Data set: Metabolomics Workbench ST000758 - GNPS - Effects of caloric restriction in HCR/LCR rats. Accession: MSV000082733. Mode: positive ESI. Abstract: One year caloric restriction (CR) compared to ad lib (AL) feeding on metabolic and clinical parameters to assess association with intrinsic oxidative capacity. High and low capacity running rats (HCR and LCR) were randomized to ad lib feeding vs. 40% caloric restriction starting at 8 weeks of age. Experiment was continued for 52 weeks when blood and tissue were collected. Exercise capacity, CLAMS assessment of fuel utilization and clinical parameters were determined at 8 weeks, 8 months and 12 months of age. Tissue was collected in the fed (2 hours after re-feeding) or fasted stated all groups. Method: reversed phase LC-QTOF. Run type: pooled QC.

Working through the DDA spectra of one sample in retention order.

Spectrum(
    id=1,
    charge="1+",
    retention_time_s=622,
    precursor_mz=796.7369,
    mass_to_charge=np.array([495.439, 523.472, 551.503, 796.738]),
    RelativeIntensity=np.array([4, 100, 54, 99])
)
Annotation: [M+NH4]+ of TG 46:0, C49H94O6 (rule-based lipid annotation).
Assigned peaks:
- 523.472: C33H63O4+
- 551.503: C35H67O4+
- 796.738: precursor

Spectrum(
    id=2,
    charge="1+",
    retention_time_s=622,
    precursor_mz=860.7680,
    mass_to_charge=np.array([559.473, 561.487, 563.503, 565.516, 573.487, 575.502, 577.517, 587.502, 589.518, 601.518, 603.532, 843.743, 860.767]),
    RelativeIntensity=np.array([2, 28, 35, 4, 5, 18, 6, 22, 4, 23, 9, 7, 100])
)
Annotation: Level 3: TG 51:3 | C54H98O6 | [M+NH4]+. Only the total of carbons and double bonds is known.
Assigned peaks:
- 559.473: C36H63O4+
- 561.487: C36H65O4+
- 563.503: C36H67O4+
- 573.487: C37H65O4+
- 575.502: C37H67O4+
- 577.517: C37H69O4+
- 587.502: C38H67O4+
- 589.518: C38H69O4+
- 601.518: C39H69O4+
- 843.743: C54H99O6+ loss of NH3
- 860.767: precursor

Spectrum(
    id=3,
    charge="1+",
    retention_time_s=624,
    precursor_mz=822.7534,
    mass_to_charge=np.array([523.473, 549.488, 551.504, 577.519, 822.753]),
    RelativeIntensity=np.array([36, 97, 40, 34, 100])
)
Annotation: triacylglycerol; TG 48:1; C51H96O6; [M+NH4]+.
Assigned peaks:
- 523.473: C33H63O4+
- 549.488: C35H65O4+
- 551.504: C35H67O4+
- 577.519: C37H69O4+
- 822.753: precursor

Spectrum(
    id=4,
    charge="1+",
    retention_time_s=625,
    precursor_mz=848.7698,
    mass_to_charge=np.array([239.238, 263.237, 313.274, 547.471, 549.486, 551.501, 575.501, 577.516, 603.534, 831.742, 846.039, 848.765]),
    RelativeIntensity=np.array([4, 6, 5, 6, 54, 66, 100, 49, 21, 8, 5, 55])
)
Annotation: Lipid: TG 50:2 (C53H98O6, [M+NH4]+).
Assigned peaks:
- 239.238: C16H31O+
- 263.237: C18H31O+
- 313.274: C19H37O3+
- 547.471: C35H63O4+
- 549.486: C35H65O4+
- 575.501: C37H67O4+
- 603.534: C39H71O4+
- 831.742: C53H99O6+ loss of NH3
- 848.765: precursor

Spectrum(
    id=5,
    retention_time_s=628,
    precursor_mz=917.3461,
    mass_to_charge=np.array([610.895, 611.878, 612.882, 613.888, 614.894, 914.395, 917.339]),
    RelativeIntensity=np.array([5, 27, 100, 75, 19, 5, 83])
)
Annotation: No annotation.

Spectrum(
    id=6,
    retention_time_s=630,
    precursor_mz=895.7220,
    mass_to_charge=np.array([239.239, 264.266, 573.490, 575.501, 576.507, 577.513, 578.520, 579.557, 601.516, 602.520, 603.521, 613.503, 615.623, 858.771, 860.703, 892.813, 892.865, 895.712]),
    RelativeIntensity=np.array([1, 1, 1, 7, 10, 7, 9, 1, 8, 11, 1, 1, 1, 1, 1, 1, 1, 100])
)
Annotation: No annotation.

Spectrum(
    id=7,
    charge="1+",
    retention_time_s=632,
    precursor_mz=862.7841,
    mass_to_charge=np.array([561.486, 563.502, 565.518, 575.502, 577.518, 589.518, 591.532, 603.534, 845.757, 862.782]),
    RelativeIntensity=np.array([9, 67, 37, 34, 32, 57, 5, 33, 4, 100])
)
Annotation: [M+NH4]+ of TG 51:2, C54H100O6 (rule-based lipid annotation).
Assigned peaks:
- 561.486: C36H65O4+
- 563.502: C36H67O4+
- 565.518: C36H69O4+
- 575.502: C37H67O4+
- 577.518: C37H69O4+
- 589.518: C38H69O4+
- 603.534: C39H71O4+
- 845.757: C54H101O6+ loss of NH3
- 862.782: precursor

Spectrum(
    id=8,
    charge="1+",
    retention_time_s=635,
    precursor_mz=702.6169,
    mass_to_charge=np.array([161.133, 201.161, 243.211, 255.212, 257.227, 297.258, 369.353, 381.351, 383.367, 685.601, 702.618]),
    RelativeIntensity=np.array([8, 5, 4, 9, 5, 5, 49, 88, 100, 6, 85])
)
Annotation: SE 28:1/20:5, CCC=CCC=CCC=CCC=CCC=CCCCC(=O)OC1CCC2(C)C(=CCC3C2CCC2(C)C(C(C)CCC(C)C(C)C)CCC32)C1 or a close isomer (C48H76O2, [M+NH4]+).
Ranked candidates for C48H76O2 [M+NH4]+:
- 0.47 SE 28:1/20:5, CCC=CCC=CCC=CCC=CCC=CCCCC(=O)OC1CCC2(C)C(=CCC3C2CCC2(C)C(C(C)CCC(C)C(C)C)CCC32)C1
- 0.53 not listed
Assigned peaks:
- 161.133: C12H17+
- 243.211: C18H27+
- 255.212: C19H27+
- 257.227: C19H29+
- 297.258: C22H33+
- 369.353: C27H45+
- 381.351: C28H45+
- 383.367: C28H47+
- 702.618: precursor

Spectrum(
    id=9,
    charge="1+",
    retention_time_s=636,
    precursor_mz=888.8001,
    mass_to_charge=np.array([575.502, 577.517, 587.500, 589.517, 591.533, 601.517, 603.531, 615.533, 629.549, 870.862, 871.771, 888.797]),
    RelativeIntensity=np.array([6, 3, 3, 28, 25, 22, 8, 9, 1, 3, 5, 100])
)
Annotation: triacylglycerol; TG 53:3; C56H102O6; [M+NH4]+.
Assigned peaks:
- 575.502: C37H67O4+
- 589.517: C38H69O4+
- 591.533: C38H71O4+
- 601.517: C39H69O4+
- 615.533: C40H71O4+
- 629.549: C41H73O4+
- 888.797: precursor

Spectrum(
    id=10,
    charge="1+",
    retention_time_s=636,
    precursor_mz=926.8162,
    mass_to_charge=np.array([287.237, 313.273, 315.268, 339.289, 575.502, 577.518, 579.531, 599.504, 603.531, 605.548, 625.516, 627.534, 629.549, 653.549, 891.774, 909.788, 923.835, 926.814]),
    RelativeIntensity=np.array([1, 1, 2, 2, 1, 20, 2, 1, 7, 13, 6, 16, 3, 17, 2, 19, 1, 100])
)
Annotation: triacylglycerol; TG 56:5; C59H104O6; [M+NH4]+.
Assigned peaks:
- 287.237: C20H31O+
- 313.273: C19H37O3+
- 315.268: C22H35O+
- 339.289: C21H39O3+
- 575.502: C37H67O4+
- 577.518: C37H69O4+
- 599.504: C39H67O4+
- 605.548: C39H73O4+
- 627.534: C41H71O4+
- 629.549: C41H73O4+
- 653.549: C43H73O4+
- 909.788: C59H105O6+ loss of NH3
- 926.814: precursor

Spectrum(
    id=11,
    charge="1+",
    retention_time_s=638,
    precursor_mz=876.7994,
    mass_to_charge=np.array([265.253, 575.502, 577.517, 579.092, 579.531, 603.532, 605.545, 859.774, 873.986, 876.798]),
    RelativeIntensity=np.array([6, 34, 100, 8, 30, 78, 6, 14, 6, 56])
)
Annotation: triacylglycerol; TG 52:2; C55H102O6; [M+NH4]+.
Assigned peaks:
- 265.253: C18H33O+
- 575.502: C37H67O4+
- 603.532: C39H71O4+
- 859.774: C55H103O6+ loss of NH3
- 876.798: precursor

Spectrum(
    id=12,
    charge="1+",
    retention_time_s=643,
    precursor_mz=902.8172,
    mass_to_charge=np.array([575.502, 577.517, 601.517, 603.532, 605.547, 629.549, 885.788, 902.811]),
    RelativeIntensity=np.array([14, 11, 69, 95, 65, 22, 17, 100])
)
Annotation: Lipid: TG 54:3 (C57H104O6, [M+NH4]+).
Assigned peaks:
- 575.502: C37H67O4+
- 577.517: C37H69O4+
- 601.517: C39H69O4+
- 629.549: C41H73O4+
- 885.788: C57H105O6+ loss of NH3
- 902.811: precursor

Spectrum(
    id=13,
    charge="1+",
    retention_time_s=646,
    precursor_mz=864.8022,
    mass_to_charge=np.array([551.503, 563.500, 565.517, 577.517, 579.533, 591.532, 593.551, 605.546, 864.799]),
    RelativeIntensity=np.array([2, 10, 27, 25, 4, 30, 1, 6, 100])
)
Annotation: [M+NH4]+ of TG 51:1, C54H102O6 (rule-based lipid annotation).
Assigned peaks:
- 551.503: C35H67O4+
- 565.517: C36H69O4+
- 577.517: C37H69O4+
- 579.533: C37H71O4+
- 591.532: C38H71O4+
- 593.551: C38H73O4+
- 864.799: precursor

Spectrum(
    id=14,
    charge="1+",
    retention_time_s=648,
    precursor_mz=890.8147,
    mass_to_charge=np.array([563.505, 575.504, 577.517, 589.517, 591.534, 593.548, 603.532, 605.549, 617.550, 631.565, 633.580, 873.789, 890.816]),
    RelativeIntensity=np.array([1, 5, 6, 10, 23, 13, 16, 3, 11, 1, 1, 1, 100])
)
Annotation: [M+NH4]+ of TG 53:2, C56H104O6 (rule-based lipid annotation). Only the total of carbons and double bonds is known.
Assigned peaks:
- 563.505: C36H67O4+
- 575.504: C37H67O4+
- 577.517: C37H69O4+
- 589.517: C38H69O4+
- 591.534: C38H71O4+
- 593.548: C38H73O4+
- 605.549: C39H73O4+
- 617.550: C40H73O4+
- 631.565: C41H75O4+
- 633.580: C41H77O4+
- 873.789: C56H105O6+ loss of NH3
- 890.816: precursor

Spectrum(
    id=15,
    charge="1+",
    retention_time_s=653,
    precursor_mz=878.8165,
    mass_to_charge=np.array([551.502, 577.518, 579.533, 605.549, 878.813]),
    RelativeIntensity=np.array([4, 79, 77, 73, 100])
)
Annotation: [M+NH4]+ of TG 52:1, C55H104O6 (rule-based lipid annotation). Only the total of carbons and double bonds is known.
Assigned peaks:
- 551.502: C35H67O4+
- 577.518: C37H69O4+
- 579.533: C37H71O4+
- 605.549: C39H73O4+
- 878.813: precursor

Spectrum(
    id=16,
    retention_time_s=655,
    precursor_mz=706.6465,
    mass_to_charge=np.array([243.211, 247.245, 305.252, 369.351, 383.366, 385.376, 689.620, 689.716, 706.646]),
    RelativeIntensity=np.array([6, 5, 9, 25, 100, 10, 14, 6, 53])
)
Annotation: No annotation.

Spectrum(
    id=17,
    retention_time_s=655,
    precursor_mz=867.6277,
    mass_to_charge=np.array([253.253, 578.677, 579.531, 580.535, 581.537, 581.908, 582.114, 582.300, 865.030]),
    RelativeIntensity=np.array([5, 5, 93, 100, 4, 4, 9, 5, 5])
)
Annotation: No annotation.

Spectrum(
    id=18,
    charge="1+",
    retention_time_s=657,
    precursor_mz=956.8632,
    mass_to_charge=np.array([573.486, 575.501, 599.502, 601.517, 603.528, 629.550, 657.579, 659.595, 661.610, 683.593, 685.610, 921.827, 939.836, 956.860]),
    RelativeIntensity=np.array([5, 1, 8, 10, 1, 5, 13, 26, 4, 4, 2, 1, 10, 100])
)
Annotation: triacylglycerol; TG 58:4; C61H110O6; [M+NH4]+.
Assigned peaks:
- 573.486: C37H65O4+
- 575.501: C37H67O4+
- 599.502: C39H67O4+
- 601.517: C39H69O4+
- 629.550: C41H73O4+
- 657.579: C43H77O4+
- 659.595: C43H79O4+
- 921.827: C61H109O5+ loss of H2O + NH3
- 939.836: C61H111O6+ loss of NH3
- 956.860: precursor

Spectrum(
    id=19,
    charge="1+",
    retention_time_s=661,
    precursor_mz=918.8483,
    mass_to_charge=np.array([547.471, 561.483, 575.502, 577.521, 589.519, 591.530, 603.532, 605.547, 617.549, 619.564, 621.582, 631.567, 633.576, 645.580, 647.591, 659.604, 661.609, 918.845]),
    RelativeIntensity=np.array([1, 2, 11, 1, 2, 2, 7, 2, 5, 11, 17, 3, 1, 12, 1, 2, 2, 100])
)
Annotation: triacylglycerol; TG 55:2; C58H108O6; [M+NH4]+. Sum composition; the individual chains are not resolved.
Assigned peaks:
- 547.471: C35H63O4+
- 575.502: C37H67O4+
- 577.521: C37H69O4+
- 589.519: C38H69O4+
- 617.549: C40H73O4+
- 619.564: C40H75O4+
- 621.582: C40H77O4+
- 631.567: C41H75O4+
- 645.580: C42H77O4+
- 918.845: precursor

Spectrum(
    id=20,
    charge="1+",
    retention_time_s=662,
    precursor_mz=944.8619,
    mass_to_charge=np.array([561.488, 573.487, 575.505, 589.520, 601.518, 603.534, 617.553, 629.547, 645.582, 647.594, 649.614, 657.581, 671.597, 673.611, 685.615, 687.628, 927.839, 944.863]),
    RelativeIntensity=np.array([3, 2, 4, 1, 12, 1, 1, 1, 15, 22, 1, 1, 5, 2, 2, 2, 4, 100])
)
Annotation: Level 3: TG 57:3 | C60H110O6 | [M+NH4]+. Only the total of carbons and double bonds is known.
Assigned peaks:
- 561.488: C36H65O4+
- 573.487: C37H65O4+
- 575.505: C37H67O4+
- 589.520: C38H69O4+
- 601.518: C39H69O4+
- 603.534: C39H71O4+
- 617.553: C40H73O4+
- 645.582: C42H77O4+
- 649.614: C42H81O4+
- 657.581: C43H77O4+
- 671.597: C44H79O4+
- 673.611: C44H81O4+
- 685.615: C45H81O4+
- 687.628: C45H83O4+
- 927.839: C60H111O6+ loss of NH3
- 944.863: precursor

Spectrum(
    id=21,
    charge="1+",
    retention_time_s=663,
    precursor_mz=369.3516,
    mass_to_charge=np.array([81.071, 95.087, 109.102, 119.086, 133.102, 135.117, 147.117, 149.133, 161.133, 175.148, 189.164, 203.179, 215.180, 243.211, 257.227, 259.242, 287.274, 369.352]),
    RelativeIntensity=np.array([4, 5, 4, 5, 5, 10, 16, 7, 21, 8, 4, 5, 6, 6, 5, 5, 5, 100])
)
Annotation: The ion is C27H45+.
Assigned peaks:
- 109.102: C8H13+
- 119.086: C9H11+
- 133.102: C10H13+
- 135.117: C10H15+
- 147.117: C11H15+
- 149.133: C11H17+
- 161.133: C12H17+
- 175.148: C13H19+
- 189.164: C14H21+
- 203.179: C15H23+
- 215.180: C16H23+
- 243.211: C18H27+
- 257.227: C19H29+
- 259.242: C19H31+
- 287.274: C21H35+ loss of C6H10
- 369.352: precursor

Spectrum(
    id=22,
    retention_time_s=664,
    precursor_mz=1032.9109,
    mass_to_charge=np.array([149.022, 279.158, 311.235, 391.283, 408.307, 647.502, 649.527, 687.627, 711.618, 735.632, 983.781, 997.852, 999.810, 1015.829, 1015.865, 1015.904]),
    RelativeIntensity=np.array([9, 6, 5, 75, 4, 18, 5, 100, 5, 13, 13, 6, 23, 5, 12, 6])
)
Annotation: Not annotated.

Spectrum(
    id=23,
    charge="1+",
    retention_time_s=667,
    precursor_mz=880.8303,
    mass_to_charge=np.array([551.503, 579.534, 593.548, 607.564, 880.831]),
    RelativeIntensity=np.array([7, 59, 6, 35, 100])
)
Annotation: Level 3: TG 52:0 | C55H106O6 | [M+NH4]+.
Assigned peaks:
- 551.503: C35H67O4+
- 579.534: C37H71O4+
- 593.548: C38H73O4+
- 607.564: C39H75O4+
- 880.831: precursor

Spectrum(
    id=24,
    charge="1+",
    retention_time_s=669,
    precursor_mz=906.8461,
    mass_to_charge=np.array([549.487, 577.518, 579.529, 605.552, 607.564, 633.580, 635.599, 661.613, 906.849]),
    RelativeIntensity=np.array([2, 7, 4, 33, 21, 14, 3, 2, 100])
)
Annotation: Lipid: TG 54:1 (C57H108O6, [M+NH4]+).
Assigned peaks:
- 549.487: C35H65O4+
- 577.518: C37H69O4+
- 605.552: C39H73O4+
- 607.564: C39H75O4+
- 633.580: C41H77O4+
- 635.599: C41H79O4+
- 661.613: C43H81O4+
- 906.849: precursor

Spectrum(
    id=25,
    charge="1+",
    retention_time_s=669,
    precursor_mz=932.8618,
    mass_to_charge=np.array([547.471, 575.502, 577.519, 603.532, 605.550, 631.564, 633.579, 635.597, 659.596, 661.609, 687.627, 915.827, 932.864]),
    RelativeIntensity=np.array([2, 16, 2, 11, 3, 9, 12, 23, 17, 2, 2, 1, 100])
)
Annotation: Level 3: TG 56:2 | C59H110O6 | [M+NH4]+.
Assigned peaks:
- 547.471: C35H63O4+
- 575.502: C37H67O4+
- 577.519: C37H69O4+
- 605.550: C39H73O4+
- 631.564: C41H75O4+
- 635.597: C41H79O4+
- 659.596: C43H79O4+
- 687.627: C45H83O4+
- 932.864: precursor

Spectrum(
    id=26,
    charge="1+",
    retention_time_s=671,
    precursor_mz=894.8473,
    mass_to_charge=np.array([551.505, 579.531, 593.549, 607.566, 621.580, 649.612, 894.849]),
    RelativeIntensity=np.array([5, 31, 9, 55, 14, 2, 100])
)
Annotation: Level 3: TG 53:0 | C56H108O6 | [M+NH4]+. Sum composition; the individual chains are not resolved.
Assigned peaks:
- 551.505: C35H67O4+
- 593.549: C38H73O4+
- 607.566: C39H75O4+
- 621.580: C40H77O4+
- 649.612: C42H81O4+
- 894.849: precursor

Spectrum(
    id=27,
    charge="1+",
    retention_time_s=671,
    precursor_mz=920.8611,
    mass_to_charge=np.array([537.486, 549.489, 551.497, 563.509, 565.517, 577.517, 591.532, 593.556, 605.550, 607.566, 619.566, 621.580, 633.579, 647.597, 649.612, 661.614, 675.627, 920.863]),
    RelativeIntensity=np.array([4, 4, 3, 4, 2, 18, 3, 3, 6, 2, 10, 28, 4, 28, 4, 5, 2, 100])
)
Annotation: triacylglycerol; TG 55:1; C58H110O6; [M+NH4]+.
Assigned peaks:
- 549.489: C35H65O4+
- 565.517: C36H69O4+
- 577.517: C37H69O4+
- 605.550: C39H73O4+
- 607.566: C39H75O4+
- 619.566: C40H75O4+
- 621.580: C40H77O4+
- 647.597: C42H79O4+
- 649.612: C42H81O4+
- 661.614: C43H81O4+
- 675.627: C44H83O4+
- 920.863: precursor

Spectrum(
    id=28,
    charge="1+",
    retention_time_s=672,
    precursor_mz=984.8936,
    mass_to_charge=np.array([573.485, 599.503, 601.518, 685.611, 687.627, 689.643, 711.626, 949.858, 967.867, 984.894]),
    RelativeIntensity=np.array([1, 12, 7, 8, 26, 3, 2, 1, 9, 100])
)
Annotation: triacylglycerol; TG 60:4; C63H114O6; [M+NH4]+.
Assigned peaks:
- 599.503: C39H67O4+
- 601.518: C39H69O4+
- 685.611: C45H81O4+
- 687.627: C45H83O4+
- 689.643: C45H85O4+
- 949.858: C63H113O5+ loss of H2O + NH3
- 967.867: C63H115O6+ loss of NH3
- 984.894: precursor

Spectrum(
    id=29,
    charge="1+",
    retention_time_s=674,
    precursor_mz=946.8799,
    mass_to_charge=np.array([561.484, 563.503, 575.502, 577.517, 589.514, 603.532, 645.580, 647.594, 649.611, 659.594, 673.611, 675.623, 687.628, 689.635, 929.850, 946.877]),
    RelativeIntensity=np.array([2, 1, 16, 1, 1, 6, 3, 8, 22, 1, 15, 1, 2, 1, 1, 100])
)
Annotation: [M+NH4]+ of TG 57:2, C60H112O6 (rule-based lipid annotation).
Assigned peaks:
- 563.503: C36H67O4+
- 575.502: C37H67O4+
- 603.532: C39H71O4+
- 645.580: C42H77O4+
- 649.611: C42H81O4+
- 673.611: C44H81O4+
- 687.628: C45H83O4+
- 929.850: C60H113O6+ loss of NH3
- 946.877: precursor
